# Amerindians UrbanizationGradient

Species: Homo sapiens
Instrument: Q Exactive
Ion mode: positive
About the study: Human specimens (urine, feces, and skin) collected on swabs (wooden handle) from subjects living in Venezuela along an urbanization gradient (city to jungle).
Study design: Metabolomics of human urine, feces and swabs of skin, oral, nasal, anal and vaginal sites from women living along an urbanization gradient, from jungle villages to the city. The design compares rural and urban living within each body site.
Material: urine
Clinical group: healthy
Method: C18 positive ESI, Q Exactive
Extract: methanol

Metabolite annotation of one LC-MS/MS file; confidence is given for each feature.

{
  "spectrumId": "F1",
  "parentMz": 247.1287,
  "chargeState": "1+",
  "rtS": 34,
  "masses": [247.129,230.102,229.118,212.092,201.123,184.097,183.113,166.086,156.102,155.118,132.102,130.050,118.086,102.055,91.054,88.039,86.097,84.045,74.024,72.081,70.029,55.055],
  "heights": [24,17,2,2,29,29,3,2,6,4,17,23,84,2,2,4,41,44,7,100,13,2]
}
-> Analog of gamma-Glutamylleucine (CC(C)CC(NC(=O)CCC(N)C(=O)O)C(=O)O); mass difference -14.0157, -CH2. 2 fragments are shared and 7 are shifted. Likely C10H18N2O5, observed as [M+H]+. The scaffold is a hypothesis.
Peaks:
m/z 247.129 precursor
m/z 230.102 C10H16NO5+ loss of NH3
m/z 229.118 C10H17N2O4+ loss of H2O
m/z 184.097 C9H14NO3+ loss of CH5NO2
m/z 156.102 C8H14NO2+ loss of C2H5NO3
m/z 132.102 C6H14NO2+ loss of C4H5NO3
m/z 130.050 C5H8NO3+ loss of C5H11NO2
m/z 118.086 C5H12NO2+ loss of C5H7NO3
m/z 102.055 C4H8NO2+ loss of C6H11NO3
m/z 88.039 C3H6NO2+ loss of C7H13NO3
m/z 86.097 C5H12N+ loss of C5H7NO5
m/z 84.045 C4H6NO+ loss of C6H13NO4
m/z 72.081 C4H10N+ loss of C6H9NO5
m/z 70.029 C3H4NO+ loss of C7H15NO4

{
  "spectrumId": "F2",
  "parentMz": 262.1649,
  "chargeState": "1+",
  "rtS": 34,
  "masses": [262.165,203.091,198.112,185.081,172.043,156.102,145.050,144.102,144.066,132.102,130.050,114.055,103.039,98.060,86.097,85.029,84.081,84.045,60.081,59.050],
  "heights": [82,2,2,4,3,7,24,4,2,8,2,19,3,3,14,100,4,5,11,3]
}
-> Fragments are those of a acylcarnitine. Mass fits CAR 5:0;O, C12H23NO5, as [M+H]+.
Peaks:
m/z 262.165 precursor
m/z 185.081 C9H13O4+ loss of C3H11NO
m/z 156.102 C8H14NO2+ loss of C4H10O3
m/z 145.050 C6H9O4+ loss of C6H15NO
m/z 132.102 C6H14NO2+ loss of C6H10O3
m/z 114.055 C5H8NO2+ loss of C7H16O3
m/z 86.097 C5H12N+ loss of C7H12O5
m/z 85.029 C4H5O2+ loss of C8H19NO3
m/z 84.081 C5H10N+ loss of C7H14O5
m/z 84.045 C4H6NO+ loss of C8H18O4
m/z 60.081 C3H10N+

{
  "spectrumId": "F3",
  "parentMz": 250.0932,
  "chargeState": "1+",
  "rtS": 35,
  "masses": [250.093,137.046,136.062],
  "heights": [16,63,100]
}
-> Likely formula C10H11N5O3 ([M+H]+, ion C10H12N5O3+).
Peaks:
m/z 250.093 precursor
m/z 137.046 C5H5N4O+ loss of C5H7NO2
m/z 136.062 C5H6N5+ loss of C5H6O3
Candidates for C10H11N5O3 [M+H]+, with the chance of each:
Nc1ncnc2c1ncn2C1OC(CO)C2OC21: 11%
Nc1ncnc2c1ncn2C1C=C(O)C(CO)O1 (in silico): 7%
Nc1ncnc2c1ncn2C1OC(CO)=CC1O: 6%
2-(6-aminopurin-9-yl)-5-methylideneoxolane-3,4-diol, C=C1OC(n2cnc3c(N)ncnc32)C(O)C1O: 3%
something else: 73%

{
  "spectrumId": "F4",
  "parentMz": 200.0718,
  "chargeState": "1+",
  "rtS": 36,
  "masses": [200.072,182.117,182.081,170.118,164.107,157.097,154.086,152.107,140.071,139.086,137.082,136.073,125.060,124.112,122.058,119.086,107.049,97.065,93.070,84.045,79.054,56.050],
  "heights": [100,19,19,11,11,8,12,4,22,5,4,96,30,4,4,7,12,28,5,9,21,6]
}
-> Likely formula C7H15NO2S ([M+Na]+, ion C7H15NNaO2S+). Another ion of the same compound would help confirm this.
Peaks:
m/z 200.072 precursor
m/z 136.073 C6H11NNaO+ loss of CH4OS
m/z 122.058 C5H9NNaO+ loss of C2H6OS
m/z 107.049 C7H7O+ loss of H8NNaOS
m/z 97.065 C6H9O+ loss of CH6NNaOS
m/z 93.070 C7H9+ loss of H6NNaO2S
m/z 84.045 C4H6NO+ loss of C3H9NaOS
m/z 79.054 C6H7+ loss of CH8NNaO2S
m/z 56.050 C3H6N+ loss of C4H9NaO2S

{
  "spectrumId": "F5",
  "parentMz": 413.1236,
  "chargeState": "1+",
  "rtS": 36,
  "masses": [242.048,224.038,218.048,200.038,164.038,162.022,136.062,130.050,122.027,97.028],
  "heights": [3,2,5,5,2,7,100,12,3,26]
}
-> Likely formula C15H20N6O6S ([M+H]+, ion C15H21N6O6S+).
Peaks:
m/z 218.048 C8H12NO4S+ loss of C7H9N5O2
m/z 200.038 C8H10NO3S+
m/z 162.022 C5H8NO3S+
m/z 136.062 C5H6N5+
m/z 130.050 C5H8NO3+
m/z 97.028 C5H5O2+
Candidates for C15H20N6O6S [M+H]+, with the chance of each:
CC(=O)NC(CSCC1OC(n2cnc3c(N)ncnc32)C(O)C1O)C(=O)O (in silico): 22%
something else: 78%

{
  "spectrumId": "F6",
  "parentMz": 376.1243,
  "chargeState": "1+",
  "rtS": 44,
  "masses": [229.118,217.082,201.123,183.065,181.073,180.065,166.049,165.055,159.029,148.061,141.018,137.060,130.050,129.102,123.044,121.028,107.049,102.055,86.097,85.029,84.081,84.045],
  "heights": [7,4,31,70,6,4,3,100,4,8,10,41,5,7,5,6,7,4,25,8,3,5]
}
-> Ion formula C15H22NO10+; adduct and structure open. Likely class: Organooxygen compounds.
Peaks:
m/z 183.065 C9H11O4+ loss of C6H11NO6
m/z 180.065 C9H10NO3+ loss of C6H12O7
m/z 165.055 C9H9O3+
m/z 141.018 C6H5O4+
m/z 137.060 C8H9O2+
m/z 123.044 C7H7O2+
m/z 121.028 C7H5O2+
m/z 107.049 C7H7O+
m/z 85.029 C4H5O2+

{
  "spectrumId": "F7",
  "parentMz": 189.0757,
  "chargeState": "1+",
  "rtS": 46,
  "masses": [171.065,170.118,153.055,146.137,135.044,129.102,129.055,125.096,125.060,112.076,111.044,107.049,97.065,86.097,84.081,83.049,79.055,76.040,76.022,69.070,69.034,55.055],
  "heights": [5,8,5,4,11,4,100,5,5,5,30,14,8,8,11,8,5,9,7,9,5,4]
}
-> Formula only (level 4): C8H12O5, [M+H]+.
Peaks:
m/z 171.065 C8H11O4+ loss of H2O
m/z 153.055 C8H9O3+ loss of 2 H2O
m/z 135.044 C8H7O2+ loss of 3 H2O
m/z 129.055 C6H9O3+ loss of C2H4O2
m/z 125.060 C7H9O2+ loss of CH2O2 + H2O
m/z 111.044 C6H7O2+ loss of C2H6O3
m/z 107.049 C7H7O+ loss of CH6O4
m/z 97.065 C6H9O+ loss of C2H4O4
m/z 83.049 C5H7O+ loss of C3H6O4
m/z 79.055 C6H7+ loss of C2H6O5
m/z 69.070 C5H9+ loss of C3H4O5
m/z 69.034 C4H5O+ loss of C4H8O4

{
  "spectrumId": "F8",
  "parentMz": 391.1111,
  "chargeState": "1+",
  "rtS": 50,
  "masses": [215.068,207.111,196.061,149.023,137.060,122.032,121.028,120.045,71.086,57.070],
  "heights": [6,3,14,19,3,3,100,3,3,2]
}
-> Ion formula C18H19N2O8+; adduct and structure open.
Peaks:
m/z 196.061 C9H10NO4+ loss of C9H9NO4
m/z 149.023 C8H5O3+
m/z 121.028 C7H5O2+
Candidates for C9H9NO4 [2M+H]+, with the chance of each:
m-Hydroxyhippuric acid, O=C(O)CNC(=O)c1cccc(O)c1: 30%
Salicyluric acid, O=C(O)CNC(=O)c1ccccc1O: 18%
4-Hydroxyhippuric acid, O=C(O)CNC(=O)c1ccc(O)cc1: 18%
something else: 34%

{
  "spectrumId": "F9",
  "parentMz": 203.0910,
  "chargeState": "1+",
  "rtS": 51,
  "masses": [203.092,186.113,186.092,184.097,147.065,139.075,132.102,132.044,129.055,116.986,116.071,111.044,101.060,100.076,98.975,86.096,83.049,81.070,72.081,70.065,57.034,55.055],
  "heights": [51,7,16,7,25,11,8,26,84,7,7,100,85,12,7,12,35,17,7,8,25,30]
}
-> C9H15O5+ fits the precursor and fragments; [M+H]+ of C9H14O5. Structure not assigned.
Peaks:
m/z 203.092 precursor
m/z 147.065 C6H11O4+ loss of C3H4O
m/z 139.075 C8H11O2+ loss of CH2O2 + H2O
m/z 129.055 C6H9O3+ loss of C3H6O2
m/z 111.044 C6H7O2+ loss of C3H8O3
m/z 101.060 C5H9O2+ loss of C4H6O3
m/z 83.049 C5H7O+ loss of C4H8O4
m/z 81.070 C6H9+ loss of C3H6O5
m/z 57.034 C3H5O+ loss of C6H10O4
m/z 55.055 C4H7+ loss of C5H8O5

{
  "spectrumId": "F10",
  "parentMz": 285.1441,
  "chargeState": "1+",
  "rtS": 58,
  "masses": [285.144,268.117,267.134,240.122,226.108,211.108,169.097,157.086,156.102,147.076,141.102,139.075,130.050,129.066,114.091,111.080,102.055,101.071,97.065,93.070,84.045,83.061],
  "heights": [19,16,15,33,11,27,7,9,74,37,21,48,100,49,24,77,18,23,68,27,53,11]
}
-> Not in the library, but it fragments like FA 9:2 amide of glutamine offset by +1.9793 = +O -CH2. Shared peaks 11, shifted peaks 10. Ion C13H21N2O5+, neutral C13H20N2O5. The link is tentative.
Peaks:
m/z 285.144 precursor
m/z 268.117 C13H18NO5+ loss of NH3
m/z 267.134 C13H19N2O4+ loss of H2O
m/z 240.122 C12H18NO4+ loss of CH3NO
m/z 156.102 C8H14NO2+ loss of C5H7NO3
m/z 147.076 C5H11N2O3+ loss of C8H10O2
m/z 139.075 C8H11O2+ loss of C5H10N2O3
m/z 130.050 C5H8NO3+ loss of C8H13NO2
m/z 129.066 C5H9N2O2+ loss of C8H12O3
m/z 111.080 C7H11O+ loss of C6H10N2O4
m/z 101.071 C4H9N2O+ loss of C9H12O4
m/z 97.065 C6H9O+ loss of C7H12N2O4
m/z 93.070 C7H9+ loss of C6H12N2O5
m/z 84.045 C4H6NO+
m/z 83.061 C4H7N2+

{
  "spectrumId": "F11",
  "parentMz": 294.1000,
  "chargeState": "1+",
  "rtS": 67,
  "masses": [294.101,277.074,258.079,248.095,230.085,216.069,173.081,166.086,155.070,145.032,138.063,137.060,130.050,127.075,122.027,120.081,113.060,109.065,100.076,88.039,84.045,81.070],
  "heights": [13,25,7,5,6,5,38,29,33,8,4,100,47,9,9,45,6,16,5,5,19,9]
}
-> Likely formula C11H19NO6S ([M+H]+, ion C11H20NO6S+).
Peaks:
m/z 294.101 precursor
m/z 277.074 C11H17O6S+ loss of NH3
m/z 258.079 C11H16NO4S+ loss of 2 H2O
m/z 248.095 C10H18NO4S+ loss of CH2O2
m/z 230.085 C10H16NO3S+ loss of CH2O2 + H2O
m/z 216.069 C9H14NO3S+ loss of C2H6O3
m/z 173.081 C8H13O4+ loss of C3H7NO2S
m/z 166.086 C9H12NO2+ loss of C2H8O4S
m/z 155.070 C8H11O3+ loss of C3H9NO3S
m/z 145.032 C6H9O2S+ loss of C5H11NO4
m/z 137.060 C8H9O2+ loss of C3H11NO4S
m/z 130.050 C5H8NO3+ loss of C6H12O3S
m/z 127.075 C7H11O2+ loss of C4H9NO4S
m/z 122.027 C3H8NO2S+ loss of C8H12O4
m/z 120.081 C8H10N+ loss of C3H10O6S
m/z 113.060 C6H9O2+ loss of C5H11NO4S
m/z 109.065 C7H9O+ loss of C4H11NO5S
m/z 100.076 C5H10NO+ loss of C6H10O5S
m/z 88.039 C3H6NO2+
m/z 84.045 C4H6NO+
m/z 81.070 C6H9+

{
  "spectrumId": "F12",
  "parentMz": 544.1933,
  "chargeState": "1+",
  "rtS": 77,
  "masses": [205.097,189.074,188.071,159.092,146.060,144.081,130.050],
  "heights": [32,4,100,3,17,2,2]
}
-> Unknown.

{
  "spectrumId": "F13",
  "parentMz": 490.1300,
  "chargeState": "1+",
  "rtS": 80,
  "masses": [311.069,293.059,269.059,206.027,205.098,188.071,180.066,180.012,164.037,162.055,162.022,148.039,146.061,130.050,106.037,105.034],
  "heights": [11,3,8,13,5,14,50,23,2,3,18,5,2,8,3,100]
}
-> Unassigned.

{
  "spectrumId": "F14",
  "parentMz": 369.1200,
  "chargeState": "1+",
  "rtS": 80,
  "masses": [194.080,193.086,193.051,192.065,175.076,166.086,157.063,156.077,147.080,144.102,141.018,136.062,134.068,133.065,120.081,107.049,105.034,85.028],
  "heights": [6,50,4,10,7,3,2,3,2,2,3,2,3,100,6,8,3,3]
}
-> Ion formula C17H21O9+; adduct and structure open.
Peaks:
m/z 193.086 C11H13O3+ loss of C6H8O6
m/z 175.076 C11H11O2+ loss of C6H10O7
m/z 133.065 C9H9O+
m/z 107.049 C7H7O+
Candidates, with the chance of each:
5-(3'-hydroxyphenyl)-gamma-valerolactone-3'-O-glucuronide, O=C1CCC(Cc2cccc(OC3OC(C(=O)O)C(O)C(O)C3O)c2)O1 as [M+H]+: 9%
5-(4'-hydroxyphenyl)-gamma-valerolactone 4'-glucuronide, O=C1CCC(Cc2ccc(OC3OC(C(=O)O)C(O)C(O)C3O)cc2)O1 as [M+H]+: 8%
O=C(CCC(O)Cc1cccc(O)c1)OC1OC(C(=O)O)C(O)C(O)C1O as [M+H-H2O]+: 4%
something else: 79%

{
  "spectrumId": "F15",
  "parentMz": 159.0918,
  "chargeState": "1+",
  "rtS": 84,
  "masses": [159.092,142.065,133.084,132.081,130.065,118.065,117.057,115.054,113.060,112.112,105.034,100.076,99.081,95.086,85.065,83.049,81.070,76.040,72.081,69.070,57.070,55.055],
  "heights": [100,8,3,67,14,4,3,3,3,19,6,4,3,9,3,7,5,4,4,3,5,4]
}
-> Likely formula C10H10N2 ([M+H]+, ion C10H11N2+).
Peaks:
m/z 159.092 precursor
m/z 142.065 C10H8N+ loss of NH3
m/z 132.081 C9H10N+ loss of HCN
m/z 130.065 C9H8N+ loss of CH3N
m/z 118.065 C8H8N+ loss of C2H3N
m/z 115.054 C9H7+ loss of CH4N2
m/z 81.070 C6H9+ loss of C4H2N2
m/z 55.055 C4H7+ loss of C6H4N2
Candidates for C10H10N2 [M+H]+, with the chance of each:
1,2,3,4-tetrahydropyrrolo[2,3-b]indole, c1ccc2c3c([nH]c2c1)NCC3: 38%
3-(aziridin-2-yl)-1H-indole, c1ccc2c(C3CN3)c[nH]c2c1: 5%
2-(1H-indol-3-yl)ethanimine, N=CCc1c[nH]c2ccccc12: 3%
something else: 54%

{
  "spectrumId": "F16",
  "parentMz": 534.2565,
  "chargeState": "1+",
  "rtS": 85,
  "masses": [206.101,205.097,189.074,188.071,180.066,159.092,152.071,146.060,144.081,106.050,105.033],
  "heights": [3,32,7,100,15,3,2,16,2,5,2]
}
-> Ion formula C25H36N5O8+; adduct and structure open.
Peaks:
m/z 205.097 C11H13N2O2+
m/z 188.071 C11H10NO2+
m/z 180.066 C9H10NO3+
m/z 146.060 C9H8NO+
m/z 106.050 C3H8NO3+

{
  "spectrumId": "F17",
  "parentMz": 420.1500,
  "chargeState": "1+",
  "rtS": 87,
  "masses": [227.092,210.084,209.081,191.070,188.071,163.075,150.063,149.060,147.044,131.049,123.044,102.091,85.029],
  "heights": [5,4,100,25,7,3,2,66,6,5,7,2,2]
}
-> Likely formula C17H22O11 ([M+NH4]+, ion C17H26NO11+).
Peaks:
m/z 227.092 C11H15O5+ loss of C6H11NO6
m/z 209.081 C11H13O4+
m/z 191.070 C11H11O3+
m/z 188.071 C11H10NO2+
m/z 149.060 C9H9O2+
m/z 147.044 C9H7O2+
m/z 131.049 C9H7O+
m/z 123.044 C7H7O2+
Candidates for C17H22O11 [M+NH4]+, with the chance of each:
O=C(CCC(O)Cc1ccc(O)c(O)c1)OC1OC(C(=O)O)C(O)C(O)C1O: 18%
O=C(CCC(O)Cc1cc(O)cc(O)c1)OC1OC(C(=O)O)C(O)C(O)C1O: 4%
something else: 78%

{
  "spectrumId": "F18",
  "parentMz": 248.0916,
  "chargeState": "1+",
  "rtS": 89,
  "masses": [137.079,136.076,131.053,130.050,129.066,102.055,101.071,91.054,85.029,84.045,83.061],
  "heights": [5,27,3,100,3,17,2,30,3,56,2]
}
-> Ion formula C13H14NO4+; adduct and structure open.
Peaks:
m/z 136.076 C8H10NO+ loss of C5H4O3
m/z 130.050 C5H8NO3+ loss of C8H6O
m/z 102.055 C4H8NO2+ loss of C9H6O2
m/z 91.054 C7H7+ loss of C6H7NO4
m/z 84.045 C4H6NO+ loss of C9H8O3

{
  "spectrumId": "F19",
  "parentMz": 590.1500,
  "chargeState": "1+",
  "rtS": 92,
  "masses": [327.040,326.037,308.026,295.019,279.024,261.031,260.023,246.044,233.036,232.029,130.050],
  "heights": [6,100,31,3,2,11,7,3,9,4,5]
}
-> No confident match or formula.

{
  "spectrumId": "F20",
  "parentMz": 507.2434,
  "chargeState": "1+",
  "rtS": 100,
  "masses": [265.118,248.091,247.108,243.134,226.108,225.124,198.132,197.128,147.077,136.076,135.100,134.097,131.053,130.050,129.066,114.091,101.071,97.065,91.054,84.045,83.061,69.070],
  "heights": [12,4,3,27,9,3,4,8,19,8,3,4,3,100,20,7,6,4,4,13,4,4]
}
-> Ion formula C22H36N4NaO8+; adduct and structure open. Another ion of the same compound would help confirm this.
Peaks:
m/z 265.118 C13H17N2O4+
m/z 248.091 C13H14NO4+
m/z 243.134 C11H19N2O4+
m/z 226.108 C11H16NO4+
m/z 197.128 C10H17N2O2+
m/z 147.077 C5H11N2O3+
m/z 136.076 C8H10NO+
m/z 134.097 C9H12N+
m/z 130.050 C5H8NO3+
m/z 129.066 C5H9N2O2+
m/z 114.091 C6H12NO+
m/z 101.071 C4H9N2O+
m/z 91.054 C7H7+
m/z 84.045 C4H6NO+
m/z 69.070 C5H9+

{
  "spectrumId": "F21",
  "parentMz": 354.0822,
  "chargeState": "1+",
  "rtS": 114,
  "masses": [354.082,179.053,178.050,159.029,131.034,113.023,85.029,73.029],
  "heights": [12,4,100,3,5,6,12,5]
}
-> Ion formula C15H16NO9+; adduct and structure open.
Peaks:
m/z 354.082 precursor
m/z 178.050 C9H8NO3+ loss of C6H8O6
m/z 131.034 C5H7O4+
m/z 113.023 C5H5O3+
m/z 85.029 C4H5O2+
m/z 73.029 C3H5O2+

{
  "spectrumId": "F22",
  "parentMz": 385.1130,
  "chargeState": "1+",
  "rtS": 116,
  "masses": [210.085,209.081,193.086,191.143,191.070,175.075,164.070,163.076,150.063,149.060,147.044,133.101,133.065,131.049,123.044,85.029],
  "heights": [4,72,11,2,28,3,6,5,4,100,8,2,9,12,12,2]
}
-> Ion formula C17H21O10+; adduct and structure open.
Peaks:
m/z 209.081 C11H13O4+ loss of C6H8O6
m/z 193.086 C11H13O3+ loss of C6H8O7
m/z 191.070 C11H11O3+ loss of C6H10O7
m/z 163.076 C10H11O2+
m/z 149.060 C9H9O2+
m/z 147.044 C9H7O2+
m/z 133.065 C9H9O+
m/z 131.049 C9H7O+
m/z 123.044 C7H7O2+

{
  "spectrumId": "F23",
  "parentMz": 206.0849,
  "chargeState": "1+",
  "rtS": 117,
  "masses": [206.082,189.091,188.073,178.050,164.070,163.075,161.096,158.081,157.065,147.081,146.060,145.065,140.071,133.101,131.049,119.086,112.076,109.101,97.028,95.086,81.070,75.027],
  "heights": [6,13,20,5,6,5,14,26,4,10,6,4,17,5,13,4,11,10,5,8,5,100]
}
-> Likely formula C8H15NO3S ([M+H]+, ion C8H16NO3S+).
Peaks:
m/z 158.081 C7H12NO3+ loss of CH4S
m/z 140.071 C7H10NO2+ loss of CH6OS
m/z 112.076 C6H10NO+ loss of C2H6O2S
m/z 109.101 C8H13+ loss of H3NO3S
m/z 97.028 C5H5O2+ loss of C3H11NOS
m/z 95.086 C7H11+ loss of CH5NO3S
m/z 81.070 C6H9+ loss of C2H7NO3S
m/z 75.027 C3H7S+ loss of C5H9NO3

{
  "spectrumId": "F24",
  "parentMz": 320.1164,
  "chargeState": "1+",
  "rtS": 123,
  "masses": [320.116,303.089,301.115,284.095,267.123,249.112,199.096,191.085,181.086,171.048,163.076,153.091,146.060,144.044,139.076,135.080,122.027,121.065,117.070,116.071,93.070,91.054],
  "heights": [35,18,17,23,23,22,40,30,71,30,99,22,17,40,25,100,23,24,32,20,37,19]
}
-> Likely formula C13H21NO6S ([M+H]+, ion C13H22NO6S+). Likely class: Carboxylic acids and derivatives.
Peaks:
m/z 320.116 precursor
m/z 303.089 C13H19O6S+ loss of NH3
m/z 284.095 C13H18NO4S+ loss of 2 H2O
m/z 199.096 C10H15O4+ loss of C3H7NO2S
m/z 181.086 C10H13O3+ loss of C3H9NO3S
m/z 171.048 C8H11O2S+ loss of C5H11NO4
m/z 163.076 C10H11O2+ loss of C3H11NO4S
m/z 153.091 C9H13O2+ loss of C4H9NO4S
m/z 146.060 C9H8NO+ loss of C4H14O5S
m/z 144.044 C9H6NO+ loss of C4H16O5S
m/z 139.076 C8H11O2+ loss of C5H11NO4S
m/z 135.080 C9H11O+ loss of C4H11NO5S
m/z 122.027 C3H8NO2S+ loss of C10H14O4
m/z 121.065 C8H9O+ loss of C5H13NO5S
m/z 117.070 C9H9+
m/z 116.071 C5H10NO2+
m/z 93.070 C7H9+
m/z 91.054 C7H7+

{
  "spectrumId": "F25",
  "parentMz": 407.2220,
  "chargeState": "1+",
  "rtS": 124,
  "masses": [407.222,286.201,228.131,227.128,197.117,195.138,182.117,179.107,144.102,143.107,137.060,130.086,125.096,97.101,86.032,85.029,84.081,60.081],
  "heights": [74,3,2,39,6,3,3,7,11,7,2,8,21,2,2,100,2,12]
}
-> Likely formula C18H34N2O6S ([M+H]+, ion C18H35N2O6S+).
Peaks:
m/z 407.222 precursor
m/z 227.128 C12H19O4+ loss of C6H16N2O2S
m/z 197.117 C11H17O3+
m/z 179.107 C11H15O2+
m/z 144.102 C7H14NO2+
m/z 143.107 C8H15O2+
m/z 130.086 C6H12NO2+
m/z 125.096 C8H13O+
m/z 85.029 C4H5O2+
m/z 60.081 C3H10N+
Candidates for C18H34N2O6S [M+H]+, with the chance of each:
CCCCCC(CC(=O)OC(CC(=O)[O-])C[N+](C)(C)C)SCC(N)C(=O)O (in silico): 19%
something else: 81%
